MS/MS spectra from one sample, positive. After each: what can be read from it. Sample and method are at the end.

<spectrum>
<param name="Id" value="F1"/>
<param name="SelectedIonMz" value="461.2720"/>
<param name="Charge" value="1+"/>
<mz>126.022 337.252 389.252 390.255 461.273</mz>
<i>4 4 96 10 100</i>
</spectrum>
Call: C21H42NaO9+; most likely C21H42O9 as [M+Na]+. No structure assigned. Another ion of the same compound would help confirm this. Retention 254 s.

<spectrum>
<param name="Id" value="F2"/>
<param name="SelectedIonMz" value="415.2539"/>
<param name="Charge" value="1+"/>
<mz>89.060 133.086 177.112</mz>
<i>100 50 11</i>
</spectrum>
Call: Best structure, with high confidence: Nonaethylene glycol, OCCOCCOCCOCCOCCOCCOCCOCCOCCO (C18H38O10, [M+H]+). Class: Organooxygen compounds. Retention 435 s.
Possible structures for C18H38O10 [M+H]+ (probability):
- Nonaethylene glycol, OCCOCCOCCOCCOCCOCCOCCOCCOCCO (92%)
- something else (8%)

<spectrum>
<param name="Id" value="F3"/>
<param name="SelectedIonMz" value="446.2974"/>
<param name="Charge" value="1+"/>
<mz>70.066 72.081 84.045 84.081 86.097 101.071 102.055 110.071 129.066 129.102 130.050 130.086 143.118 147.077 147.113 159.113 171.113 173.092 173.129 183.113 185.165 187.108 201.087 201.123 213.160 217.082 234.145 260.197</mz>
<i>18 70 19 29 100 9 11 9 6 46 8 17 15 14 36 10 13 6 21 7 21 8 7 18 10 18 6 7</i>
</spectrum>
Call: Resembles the [M+H]+ spectrum of leucylvalyllysine (CC(C)CC(N)C(=O)NC(C(=O)NC(CCCCN)C(=O)O)C(C)C, m/z 359.2653); the precursor differs by +C3H5NO2. That gives C20H39N5O6 ([M+H]+). Treat the relationship as a lead only. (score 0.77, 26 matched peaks). Retention 29 s.

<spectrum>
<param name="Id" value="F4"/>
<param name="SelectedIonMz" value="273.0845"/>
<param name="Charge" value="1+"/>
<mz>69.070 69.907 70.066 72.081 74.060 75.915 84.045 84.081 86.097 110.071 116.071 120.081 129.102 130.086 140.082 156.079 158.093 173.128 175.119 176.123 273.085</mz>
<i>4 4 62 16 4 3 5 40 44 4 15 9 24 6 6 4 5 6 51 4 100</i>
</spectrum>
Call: Composition C12H14N2NaO4+; not identified further. Another ion of the same compound would help confirm this. Retention 74 s.

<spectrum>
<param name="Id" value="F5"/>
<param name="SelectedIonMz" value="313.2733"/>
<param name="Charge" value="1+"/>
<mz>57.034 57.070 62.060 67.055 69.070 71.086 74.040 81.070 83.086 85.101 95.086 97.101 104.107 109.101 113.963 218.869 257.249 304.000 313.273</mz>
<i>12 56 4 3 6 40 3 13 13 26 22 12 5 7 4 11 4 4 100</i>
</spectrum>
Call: [M+H-H2O]+ of MG 16:0, C19H38O4. Retention 422 s.

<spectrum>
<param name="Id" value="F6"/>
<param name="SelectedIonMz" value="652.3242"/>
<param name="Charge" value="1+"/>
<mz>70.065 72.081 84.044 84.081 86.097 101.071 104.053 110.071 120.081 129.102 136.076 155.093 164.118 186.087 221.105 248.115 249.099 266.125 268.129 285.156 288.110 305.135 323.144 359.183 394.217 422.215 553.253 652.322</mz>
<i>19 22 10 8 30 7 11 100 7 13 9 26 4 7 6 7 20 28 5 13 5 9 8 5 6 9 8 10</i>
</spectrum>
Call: Formula C37H42FN7OS ([M+H]+), rings plus double bonds: 20. No structure assigned. Retention 156 s.

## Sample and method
Organism or sample type: Mus musculus
MS platform: Q Exactive
Extract: methanol-water (1:1)
Method: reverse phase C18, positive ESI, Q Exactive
Dataset: ABX 3D Mouse Plates 1-16
Tags: 3DMouse
